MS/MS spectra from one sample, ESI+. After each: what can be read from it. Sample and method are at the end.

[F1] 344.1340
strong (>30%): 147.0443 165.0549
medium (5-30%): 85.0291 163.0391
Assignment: Ion C15H22NO8+, likely [M+NH4]+ of C15H18O8; structure open. Class: Organooxygen compounds. RT 2.2 min.
Peak assignments: m/z 165.0549 C9H9O3+ | m/z 163.0391 C9H7O3+ | m/z 147.0443 C9H7O2+ | m/z 85.0291 C4H5O2+
Chance of each structure for C15H18O8 [M+NH4]+: 0.30 O=C(O)C=Cc1ccc(OC2OC(CO)C(O)C(O)C2O)cc1 | 0.08 Coumaroyl Hexoside, O=C(C=Cc1ccc(O)cc1)OC1OC(CO)C(O)C(O)C1O | 0.05 O=C(O)C=Cc1ccccc1OC1OC(CO)C(O)C(O)C1O | 0.57 not listed

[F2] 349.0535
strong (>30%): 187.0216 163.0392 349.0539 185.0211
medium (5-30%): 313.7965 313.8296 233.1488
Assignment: Ion C14H14NaO9+, likely [M+Na]+ of C14H14O9; structure open. Class: Cinnamic acids and derivatives. RT 2.6 min.
Peak assignments: m/z 349.0539 precursor | m/z 187.0216 C5H8NaO6+ | m/z 185.0211 C9H6NaO3+ | m/z 163.0392 C9H7O3+
Chance of each structure for C14H14O9 [M+Na]+: 0.06 COC(=O)C(OC(=O)C=Cc1ccc(O)c(O)c1)C(O)C(=O)O | 0.04 O=C(O)CC(O)C(OC(=O)C=Cc1ccc(O)c(O)c1)C(=O)O (in silico) | 0.90 not listed

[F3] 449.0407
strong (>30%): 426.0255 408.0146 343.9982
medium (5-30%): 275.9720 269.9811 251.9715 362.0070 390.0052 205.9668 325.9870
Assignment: Unknown. RT 2.6 min.

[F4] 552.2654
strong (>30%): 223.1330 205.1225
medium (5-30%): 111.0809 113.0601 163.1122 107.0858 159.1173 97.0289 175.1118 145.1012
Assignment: Ion C24H42NO13+, likely [M+NH4]+ of C24H38O13; structure open. RT 3.0 min.
Peak assignments: m/z 223.1330 C13H19O3+ | m/z 205.1225 C13H17O2+ | m/z 175.1118 C12H15O+ | m/z 163.1122 C11H15O+ | m/z 159.1173 C12H15+ | m/z 145.1012 C11H13+ | m/z 113.0601 C6H9O2+ | m/z 111.0809 C7H11O+ | m/z 107.0858 C8H11+ | m/z 97.0289 C5H5O2+

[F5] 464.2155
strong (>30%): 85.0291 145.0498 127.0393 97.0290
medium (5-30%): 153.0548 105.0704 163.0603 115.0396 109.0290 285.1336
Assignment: Ion C20H34NO11+, likely [M+NH4]+ of C20H30O11; structure open. Class: Organooxygen compounds. RT 3.0 min.
Peak assignments: m/z 285.1336 C14H21O6+ | m/z 163.0603 C6H11O5+ | m/z 153.0548 C8H9O3+ | m/z 145.0498 C6H9O4+ | m/z 127.0393 C6H7O3+ | m/z 115.0396 C5H7O3+ | m/z 109.0290 C6H5O2+ | m/z 105.0704 C8H9+ | m/z 97.0290 C5H5O2+ | m/z 85.0291 C4H5O2+
Chance of each structure for C20H30O11 [M+NH4]+: 0.13 OCC1OC(OCC2OC(OCCc3ccccc3)C(O)C(O)C2O)C(O)C(O)C1O | 0.07 Phenethyl sophoroside, OCC1OC(OC2C(OCCc3ccccc3)OC(CO)C(O)C2O)C(O)C(O)C1O | 0.80 not listed

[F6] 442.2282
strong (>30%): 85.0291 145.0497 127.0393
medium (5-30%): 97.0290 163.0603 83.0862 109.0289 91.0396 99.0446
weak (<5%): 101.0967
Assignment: Ion C18H36NO11+, likely [M+NH4]+ of C18H32O11; structure open. Class: Fatty Acyls. RT 3.0 min.
Peak assignments: m/z 163.0603 C6H11O5+ | m/z 145.0497 C6H9O4+ | m/z 127.0393 C6H7O3+ | m/z 109.0289 C6H5O2+ | m/z 101.0967 C6H13O+ | m/z 99.0446 C5H7O2+ | m/z 97.0290 C5H5O2+ | m/z 91.0396 C3H7O3+ | m/z 85.0291 C4H5O2+ | m/z 83.0862 C6H11+

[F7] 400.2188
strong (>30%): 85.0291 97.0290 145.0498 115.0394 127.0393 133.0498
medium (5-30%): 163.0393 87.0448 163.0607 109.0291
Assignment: Ion C16H34NO10+, likely [M+NH4]+ of C16H30O10; structure open. Class: Fatty Acyls. RT 3.1 min.
Peak assignments: m/z 163.0607 C6H11O5+ | m/z 163.0393 C9H7O3+ | m/z 145.0498 C6H9O4+ | m/z 133.0498 C5H9O4+ | m/z 127.0393 C6H7O3+ | m/z 115.0394 C5H7O3+ | m/z 109.0291 C6H5O2+ | m/z 97.0290 C5H5O2+ | m/z 87.0448 C4H7O2+ | m/z 85.0291 C4H5O2+
Chance of each structure for C16H30O10 [M+NH4]+: 0.13 CC(C)CCOC1OC(COC2OCC(O)C(O)C2O)C(O)C(O)C1O | 0.07 CCCCCOC1OC(COC2OCC(O)C(O)C2O)C(O)C(O)C1O (in silico) | 0.80 not listed

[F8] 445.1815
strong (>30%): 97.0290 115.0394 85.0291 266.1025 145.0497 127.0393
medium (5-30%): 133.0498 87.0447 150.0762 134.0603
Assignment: Ion C19H29N2O10+, likely [M+NH4]+ of C19H25NO10; structure open. RT 3.1 min.
Peak assignments: m/z 266.1025 C13H16NO5+ | m/z 150.0762 C5H12NO4+ | m/z 145.0497 C6H9O4+ | m/z 134.0603 C8H8NO+ | m/z 133.0498 C5H9O4+ | m/z 127.0393 C6H7O3+ | m/z 115.0394 C5H7O3+ | m/z 97.0290 C5H5O2+ | m/z 87.0447 C4H7O2+ | m/z 85.0291 C4H5O2+
Chance of each structure for C19H25NO10 [M+NH4]+: 0.10 Vicianin, N#CC(OC1OC(COC2OCC(O)C(O)C2O)C(O)C(O)C1O)c1ccccc1 | 0.90 not listed

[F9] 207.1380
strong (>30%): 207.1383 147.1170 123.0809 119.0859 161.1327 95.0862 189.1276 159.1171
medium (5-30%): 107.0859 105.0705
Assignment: Composition C13H19O2+; not identified further. RT 3.1 min.
Peak assignments: m/z 207.1383 precursor | m/z 189.1276 C13H17O+ (loss of H2O) | m/z 161.1327 C12H17+ (loss of CH2O2) | m/z 159.1171 C12H15+ (loss of CH4O2) | m/z 147.1170 C11H15+ (loss of C2H4O2) | m/z 123.0809 C8H11O+ (loss of C5H8O) | m/z 119.0859 C9H11+ (loss of C4H8O2) | m/z 107.0859 C8H11+ | m/z 105.0705 C8H9+ | m/z 95.0862 C7H11+

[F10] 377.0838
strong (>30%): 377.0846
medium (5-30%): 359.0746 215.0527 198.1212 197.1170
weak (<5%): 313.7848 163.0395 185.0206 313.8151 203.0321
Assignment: Chlorogenic Acid, O=C(C=Cc1ccc(O)c(O)c1)OC1CC(O)(C(=O)O)CC(O)C1O or a close isomer (C16H18O9, [M+Na]+). RT 3.1 min.
Peak assignments: m/z 377.0846 precursor | m/z 359.0746 C16H16NaO8+ (loss of H2O) | m/z 215.0527 C7H12NaO6+ | m/z 203.0321 C9H8NaO4+ | m/z 185.0206 C9H6NaO3+ | m/z 163.0395 C9H7O3+
Chance of each structure for C16H18O9 [M+Na]+: 0.33 Chlorogenic Acid, O=C(C=Cc1ccc(O)c(O)c1)OC1CC(O)(C(=O)O)CC(O)C1O | 0.08 Cryptochlorogenic acid, O=C(C=Cc1ccc(O)c(O)c1)OC1C(O)CC(O)(C(=O)O)CC1O | 0.07 1-Caffeoylquinic acid, O=C(C=Cc1ccc(O)c(O)c1)OC1(C(=O)O)CC(O)C(O)C(O)C1 | 0.04 O=C(C=Cc1cccc(O)c1O)OC1CC(O)(C(=O)O)CC(O)C1O | 0.48 not listed

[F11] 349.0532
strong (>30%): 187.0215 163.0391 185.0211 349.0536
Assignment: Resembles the [M+Na]+ spectrum of Cryptochlorogenic acid (O=C(C=Cc1ccc(O)c(O)c1)OC1C(O)CC(O)(C(=O)O)CC1O, m/z 377.0843); the precursor differs by -C2H4. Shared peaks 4, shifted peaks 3. That gives C14H14O9 ([M+Na]+). The scaffold is a hypothesis. RT 3.2 min.
Peak assignments: m/z 349.0536 precursor | m/z 187.0215 C5H8NaO6+ | m/z 185.0211 C9H6NaO3+ | m/z 163.0391 C9H7O3+

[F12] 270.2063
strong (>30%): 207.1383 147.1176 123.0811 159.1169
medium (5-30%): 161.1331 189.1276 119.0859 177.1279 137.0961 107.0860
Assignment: Ion C15H28NO3+, likely [M+NH4]+ of C15H24O3; structure open. RT 3.2 min.
Peak assignments: m/z 207.1383 C13H19O2+ (loss of C2H9NO) | m/z 189.1276 C13H17O+ (loss of C2H11NO2) | m/z 177.1279 C12H17O+ (loss of C3H11NO2) | m/z 161.1331 C12H17+ | m/z 159.1169 C12H15+ | m/z 147.1176 C11H15+ | m/z 137.0961 C9H13O+ | m/z 123.0811 C8H11O+ | m/z 119.0859 C9H11+ | m/z 107.0860 C8H11+

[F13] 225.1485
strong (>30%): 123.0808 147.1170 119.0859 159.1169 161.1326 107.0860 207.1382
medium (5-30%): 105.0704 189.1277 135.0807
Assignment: Composition C13H21O3+; not identified further. RT 3.3 min.
Peak assignments: m/z 207.1382 C13H19O2+ (loss of H2O) | m/z 189.1277 C13H17O+ (loss of 2 H2O) | m/z 161.1326 C12H17+ (loss of CH2O2 + H2O) | m/z 159.1169 C12H15+ (loss of CH6O3) | m/z 147.1170 C11H15+ (loss of C2H6O3) | m/z 135.0807 C9H11O+ (loss of C4H10O2) | m/z 123.0808 C8H11O+ | m/z 119.0859 C9H11+ | m/z 107.0860 C8H11+ | m/z 105.0704 C8H9+

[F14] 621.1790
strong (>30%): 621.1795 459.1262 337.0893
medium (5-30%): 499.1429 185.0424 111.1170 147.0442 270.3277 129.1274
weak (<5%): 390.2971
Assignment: Ion C27H34NaO15+, likely [M+Na]+ of C27H34O15; structure open. RT 3.3 min.
Peak assignments: m/z 621.1795 precursor | m/z 499.1429 C20H28NaO13+ | m/z 459.1262 C21H24NaO10+ | m/z 185.0424 C6H10NaO5+ | m/z 147.0442 C9H7O2+ | m/z 129.1274 C8H17O+ | m/z 111.1170 C8H15+

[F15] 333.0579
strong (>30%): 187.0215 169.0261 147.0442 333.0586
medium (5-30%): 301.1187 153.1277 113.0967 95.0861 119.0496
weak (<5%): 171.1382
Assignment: Ion C14H14NaO8+, likely [M+Na]+ of C14H14O8; structure open. Class: Cinnamic acids and derivatives. RT 3.3 min.
Peak assignments: m/z 333.0586 precursor | m/z 187.0215 C5H8NaO6+ | m/z 169.0261 C9H6NaO2+ | m/z 147.0442 C9H7O2+ | m/z 119.0496 C8H7O+ | m/z 95.0861 C7H11+
Chance of each structure for C14H14O8 [M+Na]+: 0.12 Mono-trans-p-coumaroylmesotartaric acid, O=C(O)CC(O)C(OC(=O)C=Cc1ccc(O)cc1)C(=O)O | 0.88 not listed

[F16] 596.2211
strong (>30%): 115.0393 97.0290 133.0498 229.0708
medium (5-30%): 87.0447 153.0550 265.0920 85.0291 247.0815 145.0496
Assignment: Ion C24H38NO16+, likely [M+NH4]+ of C24H34O16; structure open. RT 3.3 min.
Peak assignments: m/z 265.0920 C10H17O8+ | m/z 247.0815 C10H15O7+ | m/z 229.0708 C10H13O6+ | m/z 153.0550 C8H9O3+ | m/z 145.0496 C6H9O4+ | m/z 133.0498 C5H9O4+ | m/z 115.0393 C5H7O3+ | m/z 97.0290 C5H5O2+ | m/z 87.0447 C4H7O2+ | m/z 85.0291 C4H5O2+

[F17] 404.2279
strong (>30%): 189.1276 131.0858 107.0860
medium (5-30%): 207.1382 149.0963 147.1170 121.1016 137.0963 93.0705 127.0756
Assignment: Level 3: related to the [M+NH4]+ ion of a known compound, CC(=O)CCC1=C(C)C(OC2OC(CO)C(O)C(O)C2O)C(O)CC1(C)C, with -H2 (-2.0157 Da). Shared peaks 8, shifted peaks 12. Ion C19H34NO8+, neutral C19H30O8. The link is tentative. RT 3.3 min.
Peak assignments: m/z 207.1382 C13H19O2+ | m/z 189.1276 C13H17O+ | m/z 149.0963 C10H13O+ | m/z 147.1170 C11H15+ | m/z 131.0858 C10H11+ | m/z 121.1016 C9H13+ | m/z 107.0860 C8H11+ | m/z 93.0705 C7H9+

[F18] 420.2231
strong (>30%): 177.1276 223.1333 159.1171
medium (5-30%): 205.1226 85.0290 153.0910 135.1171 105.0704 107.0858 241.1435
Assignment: Ion C19H34NO9+, likely [M+NH4]+ of C19H30O9; structure open. RT 3.4 min.
Peak assignments: m/z 241.1435 C13H21O4+ | m/z 223.1333 C13H19O3+ | m/z 205.1226 C13H17O2+ | m/z 177.1276 C12H17O+ | m/z 159.1171 C12H15+ | m/z 153.0910 C9H13O2+ | m/z 135.1171 C10H15+ | m/z 107.0858 C8H11+ | m/z 105.0704 C8H9+ | m/z 85.0290 C4H5O2+

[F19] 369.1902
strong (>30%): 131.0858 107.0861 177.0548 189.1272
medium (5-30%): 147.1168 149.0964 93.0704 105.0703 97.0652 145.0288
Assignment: Composition C19H29O7+; not identified further. Class: Prenol lipids. RT 3.4 min.
Peak assignments: m/z 189.1272 C13H17O+ | m/z 177.0548 C10H9O3+ | m/z 149.0964 C10H13O+ | m/z 147.1168 C11H15+ | m/z 145.0288 C9H5O2+ | m/z 131.0858 C10H11+ | m/z 107.0861 C8H11+ | m/z 105.0703 C8H9+ | m/z 97.0652 C6H9O+ | m/z 93.0704 C7H9+
Chance of each structure for C19H30O8 [M+H-H2O]+: 0.06 Citroside A, CC(=O)C=C=C1C(C)(C)CC(O)CC1(C)OC1OC(CO)C(O)C(O)C1O | 0.06 CC(=O)CCC1=C(C)C(=O)C(OC2OC(CO)C(O)C(O)C2O)CC1(C)C | 0.88 not listed

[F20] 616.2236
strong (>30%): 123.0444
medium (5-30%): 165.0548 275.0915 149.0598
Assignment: Ion C27H38NO15+, likely [M+NH4]+ of C27H34O15; structure open. Class: Flavonoids. RT 3.4 min.
Peak assignments: m/z 275.0915 C15H15O5+ | m/z 165.0548 C9H9O3+ | m/z 149.0598 C9H9O2+ | m/z 123.0444 C7H7O2+
Chance of each structure for C27H34O15 [M+NH4]+: 0.09 OCC1OC(Oc2ccc3c(c2)OC(c2ccc(O)c(OC4OC(CO)C(O)C(O)C4O)c2)C(O)C3)C(O)C(O)C1O (in silico) | 0.03 OCC1OC(Oc2ccc3c(c2)OC(c2ccc(OC4OC(CO)C(O)C(O)C4O)c(O)c2)C(O)C3)C(O)C(O)C1O (in silico) | 0.88 not listed

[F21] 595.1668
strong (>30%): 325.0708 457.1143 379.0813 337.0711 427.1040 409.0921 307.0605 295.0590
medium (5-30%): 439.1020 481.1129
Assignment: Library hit: Vicenin 2; C27H30O15; [M+H]+; C1(c2c(O)c(C3OC(CO)C(O)C(O)C3O)c(O)c3c(=O)cc(-c4ccc(O)cc4)oc23)OC(CO)C(O)C(O)C1O. The spectrum does not separate it from 5,7-dihydroxy-3-(4-hydroxyphenyl)-6,8-bis[3,4,5-trihydroxy-6-(hydroxymethyl)oxan-2-yl]chromen-4-one (O=c1c(-c2ccc(O)cc2)coc2c(C3OC(CO)C(O)C(O)C3O)c(O)c(C3OC(CO)C(O)C(O)C3O)c(O)c12). (Phenylpropanoids and polyketides > Flavonoids). RT 3.4 min.
Peak assignments: m/z 481.1129 C25H21O10+ | m/z 457.1143 C23H21O10+ | m/z 427.1040 C22H19O9+ | m/z 337.0711 C19H13O6+ | m/z 325.0708 C18H13O6+ | m/z 307.0605 C18H11O5+

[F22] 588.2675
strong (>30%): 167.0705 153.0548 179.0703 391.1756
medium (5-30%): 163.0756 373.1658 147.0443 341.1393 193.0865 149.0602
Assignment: Ion C27H42NO13+, likely [M+NH4]+ of C27H38O13; structure open. Class: Lignan glycosides. RT 3.6 min.
Peak assignments: m/z 391.1756 C21H27O7+ | m/z 193.0865 C11H13O3+ | m/z 179.0703 C10H11O3+ | m/z 167.0705 C9H11O3+ | m/z 163.0756 C10H11O2+ | m/z 153.0548 C8H9O3+ | m/z 149.0602 C9H9O2+ | m/z 147.0443 C9H7O2+

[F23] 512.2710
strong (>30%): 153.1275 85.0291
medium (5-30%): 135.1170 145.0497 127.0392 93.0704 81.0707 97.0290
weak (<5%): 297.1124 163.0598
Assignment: Ion C22H42NO12+, likely [M+NH4]+ of C22H38O12; structure open. RT 3.7 min.
Peak assignments: m/z 163.0598 C6H11O5+ | m/z 153.1275 C10H17O+ | m/z 145.0497 C6H9O4+ | m/z 135.1170 C10H15+ | m/z 127.0392 C6H7O3+ | m/z 97.0290 C5H5O2+ | m/z 93.0704 C7H9+ | m/z 85.0291 C4H5O2+ | m/z 81.0707 C6H9+

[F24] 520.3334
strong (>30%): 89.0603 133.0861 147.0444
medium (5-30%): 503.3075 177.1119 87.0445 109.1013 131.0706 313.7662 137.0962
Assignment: undecaethylene glycol, OCCOCCOCCOCCOCCOCCOCCOCCOCCOCCOCCO; C22H46O12, [M+NH4]+. No standard was run. Class: Organooxygen compounds. RT 3.7 min.
Peak assignments: m/z 503.3075 C22H47O12+ (loss of NH3) | m/z 177.1119 C8H17O4+ | m/z 147.0444 C9H7O2+ | m/z 137.0962 C9H13O+ | m/z 133.0861 C6H13O3+ | m/z 131.0706 C6H11O3+ | m/z 109.1013 C8H13+ | m/z 89.0603 C4H9O2+ | m/z 87.0445 C4H7O2+
Chance of each structure for C22H46O12 [M+NH4]+: 0.92 undecaethylene glycol, OCCOCCOCCOCCOCCOCCOCCOCCOCCOCCOCCO | 0.08 not listed

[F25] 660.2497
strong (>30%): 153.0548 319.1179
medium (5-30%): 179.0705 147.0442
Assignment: Ion C29H42NO16+, likely [M+NH4]+ of C29H38O16; structure open. Class: Flavonoids. RT 3.7 min.
Peak assignments: m/z 319.1179 C17H19O6+ | m/z 179.0705 C10H11O3+ | m/z 153.0548 C8H9O3+ | m/z 147.0442 C9H7O2+

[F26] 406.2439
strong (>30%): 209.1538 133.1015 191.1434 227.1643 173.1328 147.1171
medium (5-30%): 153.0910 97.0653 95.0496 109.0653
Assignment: Ion C19H36NO8+, likely [M+NH4]+ of C19H32O8; structure open. RT 3.7 min.
Peak assignments: m/z 227.1643 C13H23O3+ | m/z 209.1538 C13H21O2+ | m/z 191.1434 C13H19O+ | m/z 173.1328 C13H17+ | m/z 153.0910 C9H13O2+ | m/z 147.1171 C11H15+ | m/z 133.1015 C10H13+ | m/z 109.0653 C7H9O+ | m/z 97.0653 C6H9O+ | m/z 95.0496 C6H7O+

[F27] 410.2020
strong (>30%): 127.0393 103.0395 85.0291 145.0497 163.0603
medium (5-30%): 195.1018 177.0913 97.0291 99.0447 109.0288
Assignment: Ion C17H32NO10+, likely [M+NH4]+ of C17H28O10; structure open. Class: Saccharolipids. RT 3.7 min.
Peak assignments: m/z 195.1018 C11H15O3+ | m/z 177.0913 C11H13O2+ | m/z 163.0603 C6H11O5+ | m/z 145.0497 C6H9O4+ | m/z 127.0393 C6H7O3+ | m/z 109.0288 C6H5O2+ | m/z 103.0395 C4H7O3+ | m/z 99.0447 C5H7O2+ | m/z 97.0291 C5H5O2+ | m/z 85.0291 C4H5O2+
Chance of each structure for C17H28O10 [M+NH4]+: 0.17 C=C(C)CCOC1OC(COC(=O)CC(C)(O)CC(=O)O)C(O)C(O)C1O (in silico) | 0.83 not listed

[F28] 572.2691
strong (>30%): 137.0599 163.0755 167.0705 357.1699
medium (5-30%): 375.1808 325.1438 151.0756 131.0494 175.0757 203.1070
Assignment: Ion C27H42NO12+, likely [M+NH4]+ of C27H38O12; structure open. Class: Lignan glycosides. RT 3.7 min.
Peak assignments: m/z 375.1808 C21H27O6+ | m/z 203.1070 C13H15O2+ | m/z 175.0757 C11H11O2+ | m/z 167.0705 C9H11O3+ | m/z 163.0755 C10H11O2+ | m/z 151.0756 C9H11O2+ | m/z 137.0599 C8H9O2+ | m/z 131.0494 C9H7O+
Chance of each structure for C27H38O12 [M+NH4]+: 0.11 COc1cc(CC(COC2OC(CO)C(O)C(O)C2O)C(CO)Cc2cc(OC)c(O)c(OC)c2)ccc1O (in silico) | 0.06 COc1cc(CC(CO)C(COC2OC(CO)C(O)C(O)C2O)Cc2cc(OC)c(O)c(OC)c2)ccc1O (in silico) | 0.83 not listed

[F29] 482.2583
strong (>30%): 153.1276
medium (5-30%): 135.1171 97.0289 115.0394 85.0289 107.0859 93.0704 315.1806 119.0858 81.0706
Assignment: Ion C21H40NO11+, likely [M+NH4]+ of C21H36O11; structure open. RT 3.8 min.
Peak assignments: m/z 315.1806 C16H27O6+ | m/z 153.1276 C10H17O+ | m/z 135.1171 C10H15+ | m/z 119.0858 C9H11+ | m/z 115.0394 C5H7O3+ | m/z 107.0859 C8H11+ | m/z 97.0289 C5H5O2+ | m/z 93.0704 C7H9+ | m/z 85.0289 C4H5O2+ | m/z 81.0706 C6H9+

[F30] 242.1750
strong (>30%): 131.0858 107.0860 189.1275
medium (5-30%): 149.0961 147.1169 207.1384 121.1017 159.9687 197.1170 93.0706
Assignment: Composition C13H24NO3+; not identified further. RT 3.8 min.
Peak assignments: m/z 207.1384 C13H19O2+ (loss of H2O + NH3) | m/z 197.1170 C11H17O3+ (loss of C2H7N) | m/z 189.1275 C13H17O+ (loss of 2 H2O + NH3) | m/z 149.0961 C10H13O+ (loss of C3H11NO2) | m/z 147.1169 C11H15+ (loss of C2H9NO3) | m/z 131.0858 C10H11+ | m/z 121.1017 C9H13+ | m/z 107.0860 C8H11+ | m/z 93.0706 C7H9+

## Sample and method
Species: Psychotria insularum
Mass spectrometer: Q Exactive
Preparation in this study: Samples incubated with metal mix (500 uM or 1 mM iron) and analysed by LC-MS/MS on a Q Exactive.
Treatment: metal mix with iron, 1 mM
Material: leaf extract
Dose: 1 mM
Data set: 10142020 Fe binding compounds
